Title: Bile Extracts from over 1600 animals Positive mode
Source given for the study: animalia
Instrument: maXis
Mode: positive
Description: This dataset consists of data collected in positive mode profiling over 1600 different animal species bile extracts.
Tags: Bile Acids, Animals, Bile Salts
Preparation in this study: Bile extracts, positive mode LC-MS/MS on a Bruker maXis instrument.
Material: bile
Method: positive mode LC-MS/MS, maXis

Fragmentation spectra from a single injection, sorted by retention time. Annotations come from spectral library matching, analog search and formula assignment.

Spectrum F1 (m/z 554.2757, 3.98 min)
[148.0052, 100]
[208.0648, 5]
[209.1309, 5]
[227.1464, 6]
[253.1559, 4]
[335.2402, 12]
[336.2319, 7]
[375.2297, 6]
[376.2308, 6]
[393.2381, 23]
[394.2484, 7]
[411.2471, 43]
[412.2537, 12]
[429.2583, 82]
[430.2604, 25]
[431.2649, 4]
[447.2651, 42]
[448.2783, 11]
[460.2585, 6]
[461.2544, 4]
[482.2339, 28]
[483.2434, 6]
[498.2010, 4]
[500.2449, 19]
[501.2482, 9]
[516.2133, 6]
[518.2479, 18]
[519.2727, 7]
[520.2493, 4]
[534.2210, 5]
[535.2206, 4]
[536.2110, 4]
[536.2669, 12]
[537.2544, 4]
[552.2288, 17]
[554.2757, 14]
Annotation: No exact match. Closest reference: a known compound, CC(CCC(=O)NCCS(=O)(=O)O)C1C(O)CC2C3C(O)CC4CC(O)CCC4(C)C3CCC21C ([M+Na]+ 538.2809), shifted by +15.9949 (+O). Ion C26H45NNaO8S+, neutral C26H45NO8S. The link is tentative.
Peak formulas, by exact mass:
  208.0648: C7H14NO4S+
  227.1464: C13H23OS+
  412.2537: C22H38NO4S+
  429.2583: C24H38NaO5+
  536.2669: C26H43NNaO7S+ (H2O lost)
  554.2757: precursor

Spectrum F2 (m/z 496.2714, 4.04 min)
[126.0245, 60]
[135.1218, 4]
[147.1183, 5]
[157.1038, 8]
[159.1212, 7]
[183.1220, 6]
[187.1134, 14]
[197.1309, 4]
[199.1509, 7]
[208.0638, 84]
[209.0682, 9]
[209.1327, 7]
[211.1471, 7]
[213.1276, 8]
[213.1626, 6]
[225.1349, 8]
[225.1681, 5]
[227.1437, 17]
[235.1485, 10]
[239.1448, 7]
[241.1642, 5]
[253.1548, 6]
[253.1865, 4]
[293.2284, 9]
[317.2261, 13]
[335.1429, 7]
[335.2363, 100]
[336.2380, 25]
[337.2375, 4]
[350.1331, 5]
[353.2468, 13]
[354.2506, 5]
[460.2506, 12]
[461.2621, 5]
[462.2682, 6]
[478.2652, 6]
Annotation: The ion is C26H42NO6S+. Estimated probability 1.00.
Peak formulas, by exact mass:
  147.1183: C8H19S+
  157.1038: C9H17S+
  159.1212: C9H19S+
  197.1309: C15H17+
  199.1509: C12H23S+
  208.0638: C7H14NO4S+
  209.1327: C16H17+
  211.1471: C16H19+
  213.1276: C15H17O+
  213.1626: C16H21+
  225.1681: C14H25S+
  235.1485: C18H19+
  241.1642: C14H25OS+
  460.2506: C26H38NO4S+ (2 H2O lost)
  478.2652: C26H40NO5S+ (H2O lost)

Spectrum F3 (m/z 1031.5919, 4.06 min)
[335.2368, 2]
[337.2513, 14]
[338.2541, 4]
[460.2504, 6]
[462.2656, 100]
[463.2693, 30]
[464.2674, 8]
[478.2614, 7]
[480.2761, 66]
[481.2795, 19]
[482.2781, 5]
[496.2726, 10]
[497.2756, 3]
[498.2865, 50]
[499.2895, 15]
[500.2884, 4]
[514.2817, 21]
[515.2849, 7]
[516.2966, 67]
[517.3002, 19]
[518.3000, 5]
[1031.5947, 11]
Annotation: The ion is C52H91N2O14S2+. Estimated probability 0.94.

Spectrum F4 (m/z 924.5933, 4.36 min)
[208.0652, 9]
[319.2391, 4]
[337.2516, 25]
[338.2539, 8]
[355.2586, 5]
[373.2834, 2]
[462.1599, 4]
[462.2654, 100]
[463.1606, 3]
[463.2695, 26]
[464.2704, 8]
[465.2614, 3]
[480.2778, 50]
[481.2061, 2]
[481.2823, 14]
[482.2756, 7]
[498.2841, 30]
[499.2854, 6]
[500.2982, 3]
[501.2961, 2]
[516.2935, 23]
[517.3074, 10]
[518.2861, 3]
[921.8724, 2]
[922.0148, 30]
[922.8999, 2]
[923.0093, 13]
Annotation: Unknown.

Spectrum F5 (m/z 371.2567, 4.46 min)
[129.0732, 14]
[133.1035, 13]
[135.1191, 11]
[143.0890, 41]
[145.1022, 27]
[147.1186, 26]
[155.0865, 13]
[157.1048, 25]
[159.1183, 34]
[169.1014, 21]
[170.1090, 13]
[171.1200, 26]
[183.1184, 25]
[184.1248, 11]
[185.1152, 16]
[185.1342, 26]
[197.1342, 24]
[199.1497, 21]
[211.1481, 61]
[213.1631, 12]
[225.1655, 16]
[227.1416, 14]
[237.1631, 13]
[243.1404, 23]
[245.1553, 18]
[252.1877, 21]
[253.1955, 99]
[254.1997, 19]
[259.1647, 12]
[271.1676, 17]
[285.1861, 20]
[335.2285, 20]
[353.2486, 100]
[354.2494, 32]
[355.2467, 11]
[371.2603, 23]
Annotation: The ion is C24H35O3+. Estimated probability 1.00.
Peak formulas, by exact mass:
  145.1022: C11H13+
  155.0865: C12H11+
  159.1183: C12H15+
  169.1014: C13H13+
  183.1184: C14H15+
  185.1152: C10H17O3+
  197.1342: C15H17+
  199.1497: C15H19+
  211.1481: C16H19+
  213.1631: C16H21+
  225.1655: C17H21+
  227.1416: C16H19O+
  237.1631: C18H21+
  245.1553: C16H21O2+
  253.1955: C19H25+
  271.1676: C18H23O2+
  285.1861: C19H25O2+ (C5H10O lost)
  353.2486: C24H33O2+ (H2O lost)
  371.2603: precursor

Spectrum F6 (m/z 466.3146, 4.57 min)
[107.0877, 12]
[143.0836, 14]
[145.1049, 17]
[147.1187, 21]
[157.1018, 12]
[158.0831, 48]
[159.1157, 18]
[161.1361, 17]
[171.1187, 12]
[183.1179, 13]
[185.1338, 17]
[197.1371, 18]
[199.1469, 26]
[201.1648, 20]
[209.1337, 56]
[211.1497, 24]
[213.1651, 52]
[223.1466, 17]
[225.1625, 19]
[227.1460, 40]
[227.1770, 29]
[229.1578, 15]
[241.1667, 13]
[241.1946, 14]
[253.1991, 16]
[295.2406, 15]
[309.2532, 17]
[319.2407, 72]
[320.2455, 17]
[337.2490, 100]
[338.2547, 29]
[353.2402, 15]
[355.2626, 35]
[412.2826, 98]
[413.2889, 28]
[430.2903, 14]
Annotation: [M+H]+ of C26H43NO6. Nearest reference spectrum glycocholic acid, CC(CCC(=O)NCC(=O)O)C1CCC2C3C(O)CC4CC(O)CCC4(C)C3CC(O)C12C; the fit is partial, so an isomer is as likely. Could also be glycohyocholic acid (CC(CCC(=O)NCC(=O)O)C1CCC2C3C(O)C(O)C4CC(O)CCC4(C)C3CCC12C).
Peak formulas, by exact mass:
  143.0836: C11H11+
  157.1018: C12H13+
  159.1157: C12H15+
  183.1179: C14H15+
  185.1338: C14H17+
  199.1469: C15H19+
  201.1648: C15H21+
  209.1337: C16H17+
  211.1497: C16H19+
  213.1651: C16H21+
  223.1466: C17H19+
  225.1625: C17H21+
  229.1578: C16H21O+
  241.1946: C18H25+
  319.2407: C24H31+
  337.2490: C24H33O+
  355.2626: C24H35O2+
  412.2826: C26H38NO3+ (3 H2O lost)
  430.2903: C26H40NO4+ (2 H2O lost)

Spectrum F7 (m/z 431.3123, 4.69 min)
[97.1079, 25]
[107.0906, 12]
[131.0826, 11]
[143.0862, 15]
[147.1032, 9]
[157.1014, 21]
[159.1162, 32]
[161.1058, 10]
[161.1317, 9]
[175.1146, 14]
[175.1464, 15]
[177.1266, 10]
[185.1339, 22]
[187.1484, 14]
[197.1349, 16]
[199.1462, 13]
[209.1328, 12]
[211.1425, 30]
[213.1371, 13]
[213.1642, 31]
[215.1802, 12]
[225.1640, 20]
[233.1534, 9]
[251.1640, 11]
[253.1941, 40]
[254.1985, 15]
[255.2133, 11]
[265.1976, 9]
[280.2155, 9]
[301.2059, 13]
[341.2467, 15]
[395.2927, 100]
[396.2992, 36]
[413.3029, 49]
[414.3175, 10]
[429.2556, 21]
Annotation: The ion is C27H43O4+. Estimated probability 0.94.
Peak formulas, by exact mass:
  143.0862: C11H11+
  157.1014: C12H13+
  159.1162: C12H15+
  161.1317: C12H17+
  175.1464: C13H19+
  177.1266: C12H17O+
  185.1339: C14H17+
  187.1484: C14H19+
  199.1462: C15H19+
  209.1328: C16H17+
  213.1642: C16H21+
  215.1802: C16H23+
  225.1640: C17H21+
  233.1534: C15H21O2+
  251.1640: C15H23O3+
  253.1941: C19H25+
  341.2467: C23H33O2+ (C4H10O2 lost)
  395.2927: C27H39O2+ (2 H2O lost)
  413.3029: C27H41O3+ (H2O lost)

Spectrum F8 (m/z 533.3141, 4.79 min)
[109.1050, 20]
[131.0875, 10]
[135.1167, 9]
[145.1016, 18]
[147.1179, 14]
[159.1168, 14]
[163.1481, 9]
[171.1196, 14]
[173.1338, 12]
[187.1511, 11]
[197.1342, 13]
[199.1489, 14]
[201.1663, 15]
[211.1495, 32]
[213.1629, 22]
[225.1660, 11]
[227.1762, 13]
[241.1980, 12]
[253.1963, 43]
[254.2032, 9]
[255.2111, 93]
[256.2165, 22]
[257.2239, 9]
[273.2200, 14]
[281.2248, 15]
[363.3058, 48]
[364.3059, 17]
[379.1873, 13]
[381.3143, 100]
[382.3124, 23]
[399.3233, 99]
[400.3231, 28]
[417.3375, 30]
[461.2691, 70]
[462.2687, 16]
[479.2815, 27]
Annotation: [M+H]+ of C27H48O8S; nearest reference O(CC(C)(O)CCCC(C)C1CCC2C3C(O)CC4CC(O)CCC4(C)C3CC(O)C12C)S(=O)(=O)O, or a close isomer.
Peak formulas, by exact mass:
  135.1167: C10H15+
  145.1016: C11H13+
  147.1179: C11H15+
  159.1168: C12H15+
  171.1196: C10H19S+
  187.1511: C11H23S+
  199.1489: C15H19+
  201.1663: C12H25S+
  213.1629: C16H21+
  241.1980: C15H29S+
  281.2248: C21H29+
  363.3058: C24H43S+
  381.3143: C24H45OS+
  417.3375: C24H49O3S+
  461.2691: C27H41O4S+ (H8O4 lost)
  479.2815: C27H43O5S+ (3 H2O lost)

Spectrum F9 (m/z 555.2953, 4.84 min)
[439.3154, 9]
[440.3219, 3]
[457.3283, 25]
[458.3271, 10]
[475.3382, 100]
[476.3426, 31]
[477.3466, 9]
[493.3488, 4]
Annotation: C27H48NaO8S+; most likely C27H48O8S as [M+Na]+. No structure assigned. Likely class: Steroids and steroid derivatives. Estimated probability 0.99.
Peak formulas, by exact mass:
  457.3283: C27H46NaO4+ (H2O4S lost)
  475.3382: C27H48NaO5+ (SO3 lost)

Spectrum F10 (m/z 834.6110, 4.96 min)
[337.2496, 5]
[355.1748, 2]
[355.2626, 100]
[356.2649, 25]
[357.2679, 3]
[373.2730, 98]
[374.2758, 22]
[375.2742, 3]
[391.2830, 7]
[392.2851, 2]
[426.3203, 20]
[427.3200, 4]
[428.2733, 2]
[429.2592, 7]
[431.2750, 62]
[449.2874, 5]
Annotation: The ion is C48H84NO10+. Likely class: Steroids and steroid derivatives. Estimated probability 0.97.
Peak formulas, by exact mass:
  337.2496: C24H33O+
  355.2626: C24H35O2+
  373.2730: C24H37O3+
  391.2830: C24H39O4+
  426.3203: C24H44NO5+

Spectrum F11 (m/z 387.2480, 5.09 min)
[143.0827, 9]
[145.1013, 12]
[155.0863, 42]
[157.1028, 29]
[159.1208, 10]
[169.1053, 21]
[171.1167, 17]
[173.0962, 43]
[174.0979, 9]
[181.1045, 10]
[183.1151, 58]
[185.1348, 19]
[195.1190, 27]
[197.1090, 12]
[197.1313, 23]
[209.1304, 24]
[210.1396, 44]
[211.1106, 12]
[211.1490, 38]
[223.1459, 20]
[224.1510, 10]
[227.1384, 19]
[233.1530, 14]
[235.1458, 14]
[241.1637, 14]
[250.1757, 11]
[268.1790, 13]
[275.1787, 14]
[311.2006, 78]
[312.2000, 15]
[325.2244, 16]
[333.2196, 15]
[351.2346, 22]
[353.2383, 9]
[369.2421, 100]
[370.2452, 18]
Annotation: The ion is C24H35O4+. Estimated probability 1.00.
Peak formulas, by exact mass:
  145.1013: C11H13+
  155.0863: C12H11+
  171.1167: C13H15+
  173.0962: C12H13O+
  183.1151: C14H15+
  197.1313: C15H17+
  209.1304: C16H17+
  211.1106: C15H15O+
  211.1490: C16H19+
  223.1459: C17H19+
  233.1530: C15H21O2+
  275.1787: C21H23+
  311.2006: C21H27O2+ (C3H8O2 lost)
  333.2196: C24H29O+ (3 H2O lost)
  351.2346: C24H31O2+ (2 H2O lost)
  369.2421: C24H33O3+ (H2O lost)
Candidates, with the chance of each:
  12alpha-hydroxy-3-oxochola-4,6-dien-24-oate, CC(CCC(=O)O)C1CCC2C3C=CC4=CC(=O)CCC4(C)C3CC(O)C12C as [M+H]+, p=30%
  7alpha,12alpha-dihydroxy-3-oxochol-4-en-24-oate, CC(CCC(=O)O)C1CCC2C3C(O)CC4=CC(=O)CCC4(C)C3CC(O)C12C as [M+H-H2O]+, p=5%
  something else, p=65%

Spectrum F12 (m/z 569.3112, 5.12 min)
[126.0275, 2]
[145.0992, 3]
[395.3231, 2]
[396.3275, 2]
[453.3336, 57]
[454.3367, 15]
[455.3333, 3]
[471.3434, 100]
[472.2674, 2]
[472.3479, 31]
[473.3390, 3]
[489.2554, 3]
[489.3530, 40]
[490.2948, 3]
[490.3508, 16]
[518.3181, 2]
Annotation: C28H50NaO8S+; most likely C28H50O8S as [M+Na]+. No structure assigned. Estimated probability 0.94.
Peak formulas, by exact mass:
  453.3336: C25H50NaO3S+
  471.3434: C28H48NaO4+ (H2O4S lost)
  489.3530: C28H50NaO5+ (SO3 lost)

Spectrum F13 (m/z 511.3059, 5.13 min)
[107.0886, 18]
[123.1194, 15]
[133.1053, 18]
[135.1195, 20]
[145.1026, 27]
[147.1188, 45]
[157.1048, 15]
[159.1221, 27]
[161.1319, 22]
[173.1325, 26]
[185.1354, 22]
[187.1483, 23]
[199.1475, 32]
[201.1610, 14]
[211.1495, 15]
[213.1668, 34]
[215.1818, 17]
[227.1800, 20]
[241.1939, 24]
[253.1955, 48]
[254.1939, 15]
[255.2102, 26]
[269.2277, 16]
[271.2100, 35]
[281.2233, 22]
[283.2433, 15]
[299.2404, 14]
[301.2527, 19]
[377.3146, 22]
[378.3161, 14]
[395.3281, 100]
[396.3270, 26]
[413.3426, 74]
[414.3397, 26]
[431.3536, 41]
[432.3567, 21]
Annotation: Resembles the [M+H-2H2O]+ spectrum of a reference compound (CC(CCC(CCO)OS(=O)(=O)O)C1CCC2C3C(O)CC4CC(O)CCC4(C)C3CC(O)C12C, m/z 483.2775); the precursor differs by +C2H4. That gives C28H47O6S+. Treat the relationship as a lead only.
Peak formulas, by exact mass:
  133.1053: C7H17S+
  147.1188: C8H19S+
  161.1319: C12H17+
  173.1325: C13H17+
  185.1354: C11H21S+
  187.1483: C14H19+
  199.1475: C15H19+
  213.1668: C13H25S+
  215.1818: C13H27S+
  227.1800: C17H23+
  241.1939: C18H25+
  255.2102: C19H27+
  271.2100: C16H31OS+
  281.2233: C21H29+
  299.2404: C18H35OS+
  413.3426: C28H45O2+ (H2O4S lost)
  431.3536: C28H47O3+ (SO3 lost)

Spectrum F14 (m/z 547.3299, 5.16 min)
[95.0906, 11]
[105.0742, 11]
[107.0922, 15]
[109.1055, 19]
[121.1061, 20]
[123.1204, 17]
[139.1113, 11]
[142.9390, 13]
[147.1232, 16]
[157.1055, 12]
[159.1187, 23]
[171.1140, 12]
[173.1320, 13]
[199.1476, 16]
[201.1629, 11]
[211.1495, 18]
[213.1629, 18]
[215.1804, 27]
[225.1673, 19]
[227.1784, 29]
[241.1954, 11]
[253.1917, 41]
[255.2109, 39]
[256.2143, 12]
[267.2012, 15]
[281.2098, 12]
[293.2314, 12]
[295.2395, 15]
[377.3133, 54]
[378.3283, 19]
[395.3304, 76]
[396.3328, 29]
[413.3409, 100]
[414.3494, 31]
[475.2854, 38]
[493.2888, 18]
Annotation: C28H51O8S+; most likely C28H50O8S as [M+H]+. No structure assigned. Likely class: Steroids and steroid derivatives. Estimated probability 0.93.
Peak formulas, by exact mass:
  105.0742: C5H13S+
  139.1113: C9H15O+
  157.1055: C9H17S+
  159.1187: C9H19S+
  173.1320: C13H17+
  199.1476: C15H19+
  201.1629: C15H21+
  213.1629: C16H21+
  225.1673: C14H25S+
  227.1784: C17H23+
  241.1954: C18H25+
  255.2109: C19H27+
  281.2098: C17H29O3+
  295.2395: C22H31+
  395.3304: C25H47OS+
  413.3409: C25H49O2S+
  475.2854: C28H43O4S+ (H8O4 lost)

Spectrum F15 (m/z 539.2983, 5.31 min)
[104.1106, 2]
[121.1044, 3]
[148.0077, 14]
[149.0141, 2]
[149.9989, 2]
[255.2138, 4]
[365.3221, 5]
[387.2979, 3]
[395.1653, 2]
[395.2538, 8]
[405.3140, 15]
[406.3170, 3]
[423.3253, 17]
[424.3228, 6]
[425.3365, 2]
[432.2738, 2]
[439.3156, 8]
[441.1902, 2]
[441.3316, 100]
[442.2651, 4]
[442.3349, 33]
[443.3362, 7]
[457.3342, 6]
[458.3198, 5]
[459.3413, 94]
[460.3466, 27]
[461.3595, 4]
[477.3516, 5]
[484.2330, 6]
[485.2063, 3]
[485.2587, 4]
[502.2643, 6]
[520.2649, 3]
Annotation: C27H48NaO7S+; most likely C27H48O7S as [M+Na]+. No structure assigned. Estimated probability 0.93.
Peak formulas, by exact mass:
  441.3316: C27H46NaO3+ (H2O4S lost)
  459.3413: C27H48NaO4+ (SO3 lost)

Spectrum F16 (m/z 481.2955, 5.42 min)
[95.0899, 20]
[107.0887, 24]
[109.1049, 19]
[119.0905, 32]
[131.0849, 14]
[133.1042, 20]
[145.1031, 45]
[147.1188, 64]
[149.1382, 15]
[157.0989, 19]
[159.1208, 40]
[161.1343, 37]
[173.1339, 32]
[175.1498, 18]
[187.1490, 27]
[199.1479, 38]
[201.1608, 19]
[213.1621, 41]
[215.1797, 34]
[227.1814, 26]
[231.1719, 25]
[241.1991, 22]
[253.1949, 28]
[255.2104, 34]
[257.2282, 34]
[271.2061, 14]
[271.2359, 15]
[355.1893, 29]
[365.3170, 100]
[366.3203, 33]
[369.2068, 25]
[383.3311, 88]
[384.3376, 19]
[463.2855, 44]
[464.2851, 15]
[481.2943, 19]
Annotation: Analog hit: CARP toxin | CC(CCCC(CO)COS(=O)(=O)O)C1CCC2C3C(O)CC4CC(O)CCC4(C)C3CC(O)C12C | [M+H-H2O]+ | delta -34.0055 | -H2O2. Ion formula C27H45O5S+. The scaffold is a hypothesis.
Peak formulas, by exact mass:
  131.0849: C10H11+
  133.1042: C7H17S+
  145.1031: C8H17S+
  147.1188: C8H19S+
  159.1208: C9H19S+
  161.1343: C9H21S+
  175.1498: C10H23S+
  187.1490: C14H19+
  199.1479: C15H19+
  213.1621: C16H21+
  215.1797: C16H23+
  231.1719: C16H23O+
  241.1991: C15H29S+
  253.1949: C19H25+
  255.2104: C19H27+
  383.3311: C27H43O+ (H2O4S lost)
  481.2943: precursor

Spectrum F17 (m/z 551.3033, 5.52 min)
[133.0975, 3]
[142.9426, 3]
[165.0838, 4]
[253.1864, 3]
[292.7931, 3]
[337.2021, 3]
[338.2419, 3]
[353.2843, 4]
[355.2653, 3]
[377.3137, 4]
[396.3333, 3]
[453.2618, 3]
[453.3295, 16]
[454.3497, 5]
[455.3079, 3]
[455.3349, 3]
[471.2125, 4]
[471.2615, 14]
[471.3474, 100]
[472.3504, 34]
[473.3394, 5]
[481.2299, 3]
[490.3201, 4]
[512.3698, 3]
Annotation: C28H48NaO7S+; most likely C28H48O7S as [M+Na]+. No structure assigned. Likely class: Steroids and steroid derivatives. Estimated probability 0.93.
Peak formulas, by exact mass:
  453.3295: C28H46NaO3+ (H2O4S lost)
  471.3474: C28H48NaO4+ (SO3 lost)

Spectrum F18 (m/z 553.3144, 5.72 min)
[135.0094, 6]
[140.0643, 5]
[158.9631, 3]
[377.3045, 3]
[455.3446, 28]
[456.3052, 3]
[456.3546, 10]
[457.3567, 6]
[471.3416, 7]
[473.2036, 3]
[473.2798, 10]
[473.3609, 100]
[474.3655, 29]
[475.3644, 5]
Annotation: C28H50NaO7S+; most likely C28H50O7S as [M+Na]+. No structure assigned. Likely class: Steroids and steroid derivatives. Estimated probability 0.96.
Peak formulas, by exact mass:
  135.0094: C4H7O3S+
  455.3446: C28H48NaO3+ (H2O4S lost)
  471.3416: C28H48NaO4+ (H2O3S lost)
  473.3609: C28H50NaO4+ (SO3 lost)

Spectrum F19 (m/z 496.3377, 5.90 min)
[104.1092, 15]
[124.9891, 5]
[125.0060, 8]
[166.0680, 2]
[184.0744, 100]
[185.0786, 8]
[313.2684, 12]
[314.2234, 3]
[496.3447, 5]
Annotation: The ion is C24H51NO7P+. Estimated probability 0.99.

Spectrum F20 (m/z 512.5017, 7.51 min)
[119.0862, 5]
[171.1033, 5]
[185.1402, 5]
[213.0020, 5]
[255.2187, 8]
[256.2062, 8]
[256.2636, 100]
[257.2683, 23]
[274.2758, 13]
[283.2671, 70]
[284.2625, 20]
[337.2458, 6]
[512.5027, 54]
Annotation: The ion is C32H66NO3+. Estimated probability 0.94.
Peak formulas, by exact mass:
  119.0862: C9H11+
  256.2636: C16H34NO+
  274.2758: C16H36NO2+
  512.5027: precursor

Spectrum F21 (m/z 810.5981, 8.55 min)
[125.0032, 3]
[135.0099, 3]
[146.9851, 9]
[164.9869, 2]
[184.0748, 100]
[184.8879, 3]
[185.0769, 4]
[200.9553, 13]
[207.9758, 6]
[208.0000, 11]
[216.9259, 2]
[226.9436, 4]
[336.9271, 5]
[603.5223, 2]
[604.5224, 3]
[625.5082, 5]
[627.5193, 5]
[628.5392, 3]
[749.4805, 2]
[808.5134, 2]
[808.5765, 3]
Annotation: Lipid PC 38:4 (C46H84NO8P, [M+H]+); chains and positions are not fixed. Estimated probability 0.93.
Peak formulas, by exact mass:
  146.9851: C4H4O4P+
  208.0000: C5H7NO6P+
